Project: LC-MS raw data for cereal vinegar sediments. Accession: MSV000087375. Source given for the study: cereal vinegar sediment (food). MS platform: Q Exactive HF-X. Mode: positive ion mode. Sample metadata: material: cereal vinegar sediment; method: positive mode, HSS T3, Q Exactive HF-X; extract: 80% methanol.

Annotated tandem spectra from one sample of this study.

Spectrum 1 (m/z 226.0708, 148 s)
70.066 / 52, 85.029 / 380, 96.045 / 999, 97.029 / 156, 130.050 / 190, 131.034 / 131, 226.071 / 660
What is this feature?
Composition C10H12NO5+; not identified further.
Peak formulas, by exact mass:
  70.066 C4H8N+
  85.029 C4H5O2+
  96.045 C5H6NO+
  97.029 C5H5O2+
  130.050 C5H8NO3+ (loss of C5H4O2)
  131.034 C5H7O4+ (loss of C5H5NO)
  226.071 C10H12NO5+ (precursor)

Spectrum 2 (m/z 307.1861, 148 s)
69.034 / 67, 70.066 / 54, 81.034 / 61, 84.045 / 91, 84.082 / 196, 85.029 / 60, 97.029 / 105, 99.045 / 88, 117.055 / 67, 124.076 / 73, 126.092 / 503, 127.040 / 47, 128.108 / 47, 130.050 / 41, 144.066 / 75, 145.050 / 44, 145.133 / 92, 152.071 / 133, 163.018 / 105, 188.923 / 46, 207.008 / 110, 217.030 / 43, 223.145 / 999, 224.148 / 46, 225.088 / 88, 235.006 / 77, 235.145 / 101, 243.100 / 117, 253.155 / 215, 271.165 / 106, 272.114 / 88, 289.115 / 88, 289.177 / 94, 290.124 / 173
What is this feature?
Likely formula C13H26N2O6 ([M+H]+, ion C13H27N2O6+).
Peak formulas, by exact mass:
  69.034 C4H5O+
  70.066 C4H8N+
  81.034 C5H5O+
  84.045 C4H6NO+
  84.082 C5H10N+
  85.029 C4H5O2+
  97.029 C5H5O2+
  99.045 C5H7O2+
  117.055 C5H9O3+
  124.076 C7H10NO+
  126.092 C7H12NO+
  127.040 C6H7O3+
  128.108 C7H14NO+
  130.050 C5H8NO3+
  144.066 C6H10NO3+
  145.050 C6H9O4+
  145.133 C7H17N2O+
  152.071 C8H10NO2+
  223.145 C12H19N2O2+ (loss of CH8O4)
  235.145 C13H19N2O2+ (loss of H8O4)
  253.155 C13H21N2O3+ (loss of 3 H2O)
  289.177 C13H25N2O5+ (loss of H2O)

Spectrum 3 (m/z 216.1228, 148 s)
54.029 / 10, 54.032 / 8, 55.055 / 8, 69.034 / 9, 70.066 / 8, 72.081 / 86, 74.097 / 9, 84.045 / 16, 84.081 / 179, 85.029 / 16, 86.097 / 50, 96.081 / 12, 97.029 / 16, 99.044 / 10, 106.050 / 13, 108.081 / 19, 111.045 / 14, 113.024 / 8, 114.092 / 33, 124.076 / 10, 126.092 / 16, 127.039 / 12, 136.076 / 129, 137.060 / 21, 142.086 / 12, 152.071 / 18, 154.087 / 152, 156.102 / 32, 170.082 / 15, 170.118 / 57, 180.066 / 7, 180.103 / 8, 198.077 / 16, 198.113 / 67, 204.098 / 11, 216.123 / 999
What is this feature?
Composition C10H18NO4+; not identified further.
Peak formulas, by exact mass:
  55.055 C4H7+
  69.034 C4H5O+
  70.066 C4H8N+
  72.081 C4H10N+
  74.097 C4H12N+
  84.045 C4H6NO+
  84.081 C5H10N+
  85.029 C4H5O2+
  86.097 C5H12N+
  96.081 C6H10N+
  97.029 C5H5O2+
  99.044 C5H7O2+
  106.050 C3H8NO3+
  108.081 C7H10N+
  111.045 C6H7O2+
  113.024 C5H5O3+
  114.092 C6H12NO+
  124.076 C7H10NO+ (loss of C3H8O3)
  126.092 C7H12NO+ (loss of C3H6O3)
  127.039 C6H7O3+ (loss of C4H11NO)
  136.076 C8H10NO+ (loss of C2H8O3)
  137.060 C8H9O2+ (loss of C2H9NO2)
  142.086 C7H12NO2+ (loss of C3H6O2)
  152.071 C8H10NO2+ (loss of C2H8O2)
  154.087 C8H12NO2+ (loss of C2H6O2)
  156.102 C8H14NO2+ (loss of C2H4O2)
  170.082 C8H12NO3+ (loss of C2H6O)
  170.118 C9H16NO2+ (loss of CH2O2)
  180.103 C10H14NO2+ (loss of 2 H2O)
  198.113 C10H16NO3+ (loss of H2O)
  216.123 C10H18NO4+ (precursor)

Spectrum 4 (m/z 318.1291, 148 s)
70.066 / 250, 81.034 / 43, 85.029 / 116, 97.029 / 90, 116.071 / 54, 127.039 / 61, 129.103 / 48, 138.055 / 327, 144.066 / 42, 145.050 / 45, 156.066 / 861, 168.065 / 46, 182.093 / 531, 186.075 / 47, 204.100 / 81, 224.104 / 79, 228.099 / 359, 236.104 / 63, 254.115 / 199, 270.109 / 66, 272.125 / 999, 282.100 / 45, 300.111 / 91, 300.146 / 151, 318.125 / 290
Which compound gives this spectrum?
Best ion formula, uncertain: C12H20N3O7+.
Peak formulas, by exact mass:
  70.066 C4H8N+
  81.034 C5H5O+
  85.029 C4H5O2+
  97.029 C5H5O2+
  116.071 C5H10NO2+
  127.039 C6H7O3+
  129.103 C6H13N2O+
  138.055 C7H8NO2+
  144.066 C6H10NO3+
  145.050 C6H9O4+
  156.066 C7H10NO3+
  168.065 C8H10NO3+
  182.093 C8H12N3O2+
  204.100 C7H14N3O4+
  224.104 C10H14N3O3+ (loss of C2H6O4)
  228.099 C9H14N3O4+ (loss of C3H6O3)
  236.104 C11H14N3O3+ (loss of CH6O4)
  254.115 C11H16N3O4+ (loss of CH2O2 + H2O)
  270.109 C11H16N3O5+ (loss of CH4O2)
  272.125 C11H18N3O5+ (loss of CH2O2)

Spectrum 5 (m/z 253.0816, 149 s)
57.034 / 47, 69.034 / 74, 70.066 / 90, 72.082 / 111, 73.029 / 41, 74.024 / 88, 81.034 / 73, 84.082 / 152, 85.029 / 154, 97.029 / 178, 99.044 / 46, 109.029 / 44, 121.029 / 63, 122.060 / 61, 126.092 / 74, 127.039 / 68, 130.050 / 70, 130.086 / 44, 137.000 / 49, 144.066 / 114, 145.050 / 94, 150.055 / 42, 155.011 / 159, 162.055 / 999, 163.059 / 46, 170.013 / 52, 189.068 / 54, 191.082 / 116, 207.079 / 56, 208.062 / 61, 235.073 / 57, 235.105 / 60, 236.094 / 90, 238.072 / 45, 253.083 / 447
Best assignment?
Composition C11H13N2O5+; not identified further.
Peak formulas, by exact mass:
  57.034 C3H5O+
  69.034 C4H5O+
  70.066 C4H8N+
  73.029 C3H5O2+
  74.024 C2H4NO2+
  81.034 C5H5O+
  84.082 C5H10N+
  85.029 C4H5O2+
  97.029 C5H5O2+
  99.044 C5H7O2+
  109.029 C6H5O2+
  121.029 C7H5O2+
  122.060 C7H8NO+
  127.039 C6H7O3+
  130.050 C5H8NO3+
  144.066 C6H10NO3+
  145.050 C6H9O4+
  150.055 C8H8NO2+
  162.055 C9H8NO2+ (loss of C2H5NO3)
  191.082 C10H11N2O2+ (loss of CH2O3)
  208.062 C10H10NO4+ (loss of CH3NO)
  253.083 C11H13N2O5+ (precursor)

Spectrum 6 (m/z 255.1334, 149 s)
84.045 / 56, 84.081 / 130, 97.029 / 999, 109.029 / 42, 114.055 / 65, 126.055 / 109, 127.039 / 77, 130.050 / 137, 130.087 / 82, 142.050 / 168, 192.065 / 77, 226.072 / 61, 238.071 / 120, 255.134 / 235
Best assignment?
Composition C12H19N2O4+; not identified further.
Peak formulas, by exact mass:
  84.045 C4H6NO+
  84.081 C5H10N+
  97.029 C5H5O2+
  109.029 C6H5O2+
  114.055 C5H8NO2+
  126.055 C6H8NO2+
  127.039 C6H7O3+
  130.050 C5H8NO3+
  130.087 C6H12NO2+
  142.050 C6H8NO3+
  192.065 C10H10NO3+ (loss of C2H9NO)
  255.134 C12H19N2O4+ (precursor)

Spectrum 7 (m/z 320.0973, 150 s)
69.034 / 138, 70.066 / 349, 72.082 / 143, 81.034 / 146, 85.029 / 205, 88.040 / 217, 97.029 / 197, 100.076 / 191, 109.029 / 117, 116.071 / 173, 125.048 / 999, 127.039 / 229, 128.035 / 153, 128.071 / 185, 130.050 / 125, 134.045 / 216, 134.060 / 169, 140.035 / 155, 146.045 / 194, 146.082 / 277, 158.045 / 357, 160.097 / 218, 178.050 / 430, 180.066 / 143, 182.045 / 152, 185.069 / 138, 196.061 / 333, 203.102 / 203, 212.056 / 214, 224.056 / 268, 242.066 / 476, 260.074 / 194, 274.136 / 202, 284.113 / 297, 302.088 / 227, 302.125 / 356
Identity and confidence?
Best ion formula, uncertain: C12H18NO9+.
Peak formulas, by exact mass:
  69.034 C4H5O+
  70.066 C4H8N+
  72.082 C4H10N+
  81.034 C5H5O+
  85.029 C4H5O2+
  88.040 C3H6NO2+
  97.029 C5H5O2+
  100.076 C5H10NO+
  109.029 C6H5O2+
  116.071 C5H10NO2+
  125.048 C6H7NO2+•
  127.039 C6H7O3+
  128.035 C5H6NO3+
  128.071 C6H10NO2+
  130.050 C5H8NO3+
  134.045 C4H8NO4+
  134.060 C8H8NO+
  140.035 C6H6NO3+
  146.045 C5H8NO4+
  146.082 C6H12NO3+
  158.045 C6H8NO4+
  160.097 C7H14NO3+
  178.050 C9H8NO3+
  180.066 C9H10NO3+
  182.045 C8H8NO4+
  185.069 C8H11NO4+•
  196.061 C9H10NO4+
  212.056 C9H10NO5+
  224.056 C10H10NO5+ (loss of C2H8O4)
  242.066 C10H12NO6+ (loss of C2H6O3)
  302.088 C12H16NO8+ (loss of H2O)

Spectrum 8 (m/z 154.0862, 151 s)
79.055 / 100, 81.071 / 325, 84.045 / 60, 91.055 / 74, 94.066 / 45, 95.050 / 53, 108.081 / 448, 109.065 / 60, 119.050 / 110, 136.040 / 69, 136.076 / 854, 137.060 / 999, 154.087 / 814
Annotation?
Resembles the [M+H]+ spectrum of Terrein (CC=CC1=CC(=O)C(O)C1O, m/z 155.0703); the precursor differs by +HN -O. Formula C8H11NO2, [M+H]+. The link is tentative. Co-elutes with 3, which gives this ion as a fragment: possibly formed in the source.
Peak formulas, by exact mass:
  79.055 C6H7+ (loss of C2H5NO2)
  81.071 C6H9+ (loss of C2H3NO2)
  91.055 C7H7+ (loss of CH5NO2)
  94.066 C6H8N+ (loss of C2H4O2)
  95.050 C6H7O+ (loss of C2H5NO)
  108.081 C7H10N+ (loss of CH2O2)
  109.065 C7H9O+ (loss of CH3NO)
  119.050 C8H7O+ (loss of H2O + NH3)
  136.076 C8H10NO+ (loss of H2O)
  137.060 C8H9O2+ (loss of NH3)
  154.087 C8H12NO2+ (precursor)

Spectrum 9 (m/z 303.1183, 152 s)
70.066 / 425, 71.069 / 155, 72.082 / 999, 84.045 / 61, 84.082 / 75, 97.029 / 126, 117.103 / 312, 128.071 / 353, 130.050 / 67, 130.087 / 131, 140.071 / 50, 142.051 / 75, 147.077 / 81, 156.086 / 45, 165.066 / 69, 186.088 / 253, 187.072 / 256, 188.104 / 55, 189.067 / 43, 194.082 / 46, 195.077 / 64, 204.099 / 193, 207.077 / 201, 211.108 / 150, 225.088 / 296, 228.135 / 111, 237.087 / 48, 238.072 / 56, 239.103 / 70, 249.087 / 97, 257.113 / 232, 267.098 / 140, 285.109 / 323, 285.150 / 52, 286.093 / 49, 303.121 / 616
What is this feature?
Best ion formula, uncertain: C12H19N2O7+. Another ion of the same compound would help confirm this.
Peak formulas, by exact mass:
  70.066 C4H8N+
  72.082 C4H10N+
  84.045 C4H6NO+
  84.082 C5H10N+
  97.029 C5H5O2+
  117.103 C5H13N2O+
  128.071 C6H10NO2+
  130.050 C5H8NO3+
  130.087 C6H12NO2+
  140.071 C7H10NO2+
  142.051 C6H8NO3+
  147.077 C5H11N2O3+
  165.066 C8H9N2O2+
  187.072 C7H11N2O4+
  189.067 C10H9N2O2+
  194.082 C10H12NO3+
  195.077 C9H11N2O3+
  207.077 C10H11N2O3+ (loss of C2H8O4)
  211.108 C10H15N2O3+ (loss of C2H4O4)
  225.088 C10H13N2O4+ (loss of C2H6O3)
  238.072 C11H12NO5+ (loss of CH7NO2)
  239.103 C11H15N2O4+ (loss of CH2O2 + H2O)
  267.098 C12H15N2O5+ (loss of 2 H2O)
  285.109 C12H17N2O6+ (loss of H2O)
  286.093 C12H16NO7+ (loss of NH3)
  303.121 C12H19N2O7+ (precursor)

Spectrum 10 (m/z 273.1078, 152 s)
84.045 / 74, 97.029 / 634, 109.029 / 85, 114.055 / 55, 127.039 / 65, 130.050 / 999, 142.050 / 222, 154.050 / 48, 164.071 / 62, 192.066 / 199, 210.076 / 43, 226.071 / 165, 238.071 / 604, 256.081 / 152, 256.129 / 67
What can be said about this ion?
Composition C11H17N2O6+; not identified further. Class: Carboxylic acids and derivatives.
Peak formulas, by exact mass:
  84.045 C4H6NO+
  97.029 C5H5O2+
  109.029 C6H5O2+
  114.055 C5H8NO2+
  127.039 C6H7O3+
  130.050 C5H8NO3+
  142.050 C6H8NO3+
  154.050 C7H8NO3+
  164.071 C9H10NO2+
  192.066 C10H10NO3+ (loss of CH7NO3)
  210.076 C10H12NO4+ (loss of CH5NO2)
  226.071 C10H12NO5+ (loss of CH5NO)

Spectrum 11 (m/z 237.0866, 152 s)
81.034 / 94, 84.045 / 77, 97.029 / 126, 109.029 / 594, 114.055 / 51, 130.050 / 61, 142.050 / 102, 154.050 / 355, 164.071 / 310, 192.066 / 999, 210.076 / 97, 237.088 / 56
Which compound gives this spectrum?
Composition C11H13N2O4+; not identified further.
Peak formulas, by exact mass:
  81.034 C5H5O+
  84.045 C4H6NO+
  97.029 C5H5O2+
  109.029 C6H5O2+
  114.055 C5H8NO2+
  130.050 C5H8NO3+
  142.050 C6H8NO3+ (loss of C5H5NO)
  154.050 C7H8NO3+ (loss of C4H5NO)
  164.071 C9H10NO2+ (loss of C2H3NO2)
  192.066 C10H10NO3+ (loss of CH3NO)
  210.076 C10H12NO4+ (loss of HCN)
  237.088 C11H13N2O4+ (precursor)

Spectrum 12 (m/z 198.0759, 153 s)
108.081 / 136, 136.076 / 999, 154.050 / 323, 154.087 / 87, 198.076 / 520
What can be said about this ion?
Composition C9H12NO4+; not identified further. Possibly formed in the source.
Peak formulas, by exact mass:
  108.081 C7H10N+ (loss of C2H2O4)
  136.076 C8H10NO+ (loss of CH2O3)
  154.050 C7H8NO3+ (loss of C2H4O)
  154.087 C8H12NO2+ (loss of CO2)
  198.076 C9H12NO4+ (precursor)

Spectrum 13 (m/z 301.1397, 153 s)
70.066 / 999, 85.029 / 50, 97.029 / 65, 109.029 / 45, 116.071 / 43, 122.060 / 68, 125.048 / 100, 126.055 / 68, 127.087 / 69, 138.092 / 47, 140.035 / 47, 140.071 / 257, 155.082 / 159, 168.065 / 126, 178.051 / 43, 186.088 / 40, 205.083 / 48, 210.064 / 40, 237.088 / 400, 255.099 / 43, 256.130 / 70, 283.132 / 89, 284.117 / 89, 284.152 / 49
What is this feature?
Best ion formula, uncertain: C13H21N2O6+.
Peak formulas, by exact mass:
  70.066 C4H8N+
  85.029 C4H5O2+
  97.029 C5H5O2+
  109.029 C6H5O2+
  116.071 C5H10NO2+
  122.060 C7H8NO+
  126.055 C6H8NO2+
  127.087 C6H11N2O+
  138.092 C8H12NO+
  140.035 C6H6NO3+
  140.071 C7H10NO2+
  155.082 C7H11N2O2+
  168.065 C8H10NO3+
  205.083 C7H13N2O5+ (loss of C6H8O)
  237.088 C11H13N2O4+ (loss of C2H8O2)
  255.099 C11H15N2O5+ (loss of C2H6O)

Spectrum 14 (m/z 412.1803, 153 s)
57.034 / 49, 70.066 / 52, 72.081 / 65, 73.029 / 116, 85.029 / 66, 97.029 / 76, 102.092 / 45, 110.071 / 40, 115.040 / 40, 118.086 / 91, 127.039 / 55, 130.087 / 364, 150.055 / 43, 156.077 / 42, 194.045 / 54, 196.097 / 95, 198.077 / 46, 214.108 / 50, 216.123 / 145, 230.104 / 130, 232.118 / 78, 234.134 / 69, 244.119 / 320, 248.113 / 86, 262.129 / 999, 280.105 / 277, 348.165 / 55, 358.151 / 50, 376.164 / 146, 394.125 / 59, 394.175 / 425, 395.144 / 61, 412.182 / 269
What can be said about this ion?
Likely formula C16H29NO11 ([M+H]+, ion C16H30NO11+). Class: Carboxylic acids and derivatives.
Peak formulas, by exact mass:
  57.034 C3H5O+
  70.066 C4H8N+
  72.081 C4H10N+
  73.029 C3H5O2+
  85.029 C4H5O2+
  97.029 C5H5O2+
  102.092 C5H12NO+
  115.040 C5H7O3+
  118.086 C5H12NO2+
  127.039 C6H7O3+
  130.087 C6H12NO2+
  150.055 C8H8NO2+
  194.045 C9H8NO4+
  196.097 C10H14NO3+
  198.077 C9H12NO4+
  214.108 C10H16NO4+
  216.123 C10H18NO4+
  230.104 C10H16NO5+
  234.134 C10H20NO5+
  244.119 C11H18NO5+
  262.129 C11H20NO6+
  358.151 C16H24NO8+ (loss of 3 H2O)
  412.182 C16H30NO11+ (precursor)

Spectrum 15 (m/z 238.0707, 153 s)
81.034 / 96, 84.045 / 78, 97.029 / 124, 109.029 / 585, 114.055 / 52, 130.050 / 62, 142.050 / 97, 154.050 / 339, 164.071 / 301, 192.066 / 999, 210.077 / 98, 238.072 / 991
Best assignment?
Composition C11H12NO5+; not identified further. Class: Carboxylic acids and derivatives.
Peak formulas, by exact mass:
  81.034 C5H5O+
  84.045 C4H6NO+
  97.029 C5H5O2+
  109.029 C6H5O2+
  114.055 C5H8NO2+
  130.050 C5H8NO3+
  142.050 C6H8NO3+ (loss of C5H4O2)
  154.050 C7H8NO3+ (loss of C4H4O2)
  164.071 C9H10NO2+ (loss of C2H2O3)
  192.066 C10H10NO3+ (loss of CH2O2)
  210.077 C10H12NO4+ (loss of CO)
  238.072 C11H12NO5+ (precursor)

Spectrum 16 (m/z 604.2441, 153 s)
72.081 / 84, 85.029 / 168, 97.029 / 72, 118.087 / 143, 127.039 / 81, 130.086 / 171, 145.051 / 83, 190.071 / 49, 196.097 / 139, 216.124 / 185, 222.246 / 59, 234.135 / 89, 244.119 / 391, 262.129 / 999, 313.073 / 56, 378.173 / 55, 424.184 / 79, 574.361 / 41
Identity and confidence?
Likely formula C23H41NO17 ([M+H]+, ion C23H42NO17+).
Peak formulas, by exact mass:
  72.081 C4H10N+
  85.029 C4H5O2+
  97.029 C5H5O2+
  118.087 C5H12NO2+
  127.039 C6H7O3+
  130.086 C6H12NO2+
  145.051 C6H9O4+
  196.097 C10H14NO3+
  216.124 C10H18NO4+
  234.135 C10H20NO5+
  244.119 C11H18NO5+
  262.129 C11H20NO6+
  313.073 C17H13O6+
  424.184 C17H30NO11+

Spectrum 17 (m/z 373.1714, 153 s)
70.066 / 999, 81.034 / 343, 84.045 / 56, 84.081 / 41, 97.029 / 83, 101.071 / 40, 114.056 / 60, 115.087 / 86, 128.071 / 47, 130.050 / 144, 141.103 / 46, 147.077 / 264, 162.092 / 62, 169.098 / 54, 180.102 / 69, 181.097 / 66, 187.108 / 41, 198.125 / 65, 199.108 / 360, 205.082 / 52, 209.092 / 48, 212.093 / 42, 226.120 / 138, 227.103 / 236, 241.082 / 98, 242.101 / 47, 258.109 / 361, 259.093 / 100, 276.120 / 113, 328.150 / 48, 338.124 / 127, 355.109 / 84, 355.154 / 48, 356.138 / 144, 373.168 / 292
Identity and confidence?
Likely formula C15H24N4O7 ([M+H]+, ion C15H25N4O7+). Class: Carboxylic acids and derivatives.
Peak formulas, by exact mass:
  70.066 C4H8N+
  81.034 C5H5O+
  84.045 C4H6NO+
  84.081 C5H10N+
  97.029 C5H5O2+
  101.071 C4H9N2O+
  114.056 C5H8NO2+
  115.087 C5H11N2O+
  128.071 C6H10NO2+
  130.050 C5H8NO3+
  141.103 C7H13N2O+
  147.077 C5H11N2O3+
  162.092 C10H12NO+
  169.098 C8H13N2O2+
  180.102 C10H14NO2+
  181.097 C9H13N2O2+
  187.108 C8H15N2O3+
  198.125 C9H16N3O2+
  199.108 C9H15N2O3+
  212.093 C10H14NO4+
  226.120 C10H16N3O3+
  227.103 C10H15N2O4+
  258.109 C10H16N3O5+
  259.093 C10H15N2O6+
  276.120 C10H18N3O6+ (loss of C5H7NO)

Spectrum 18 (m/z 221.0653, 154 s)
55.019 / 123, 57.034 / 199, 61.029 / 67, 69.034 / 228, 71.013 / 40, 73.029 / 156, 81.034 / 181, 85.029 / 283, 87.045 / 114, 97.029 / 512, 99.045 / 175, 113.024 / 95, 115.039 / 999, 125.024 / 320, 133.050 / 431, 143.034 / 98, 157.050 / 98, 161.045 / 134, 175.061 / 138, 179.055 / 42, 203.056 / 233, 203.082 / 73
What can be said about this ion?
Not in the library, but it fragments like Glucono-1,5-lactone (O=C1OC(CO)C(O)C(O)C1O) offset by +42.0106 = +C2H2O. Ion C8H13O7+, neutral C8H12O7. The scaffold is a hypothesis.
Peak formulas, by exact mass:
  55.019 C3H3O+
  57.034 C3H5O+
  61.029 C2H5O2+
  69.034 C4H5O+
  71.013 C3H3O2+
  73.029 C3H5O2+
  81.034 C5H5O+
  85.029 C4H5O2+
  87.045 C4H7O2+
  97.029 C5H5O2+
  99.045 C5H7O2+
  113.024 C5H5O3+
  115.039 C5H7O3+
  125.024 C6H5O3+ (loss of C2H8O4)
  133.050 C5H9O4+ (loss of C3H4O3)
  143.034 C6H7O4+ (loss of C2H6O3)
  157.050 C7H9O4+ (loss of CH2O2 + H2O)
  175.061 C7H11O5+ (loss of CH2O2)
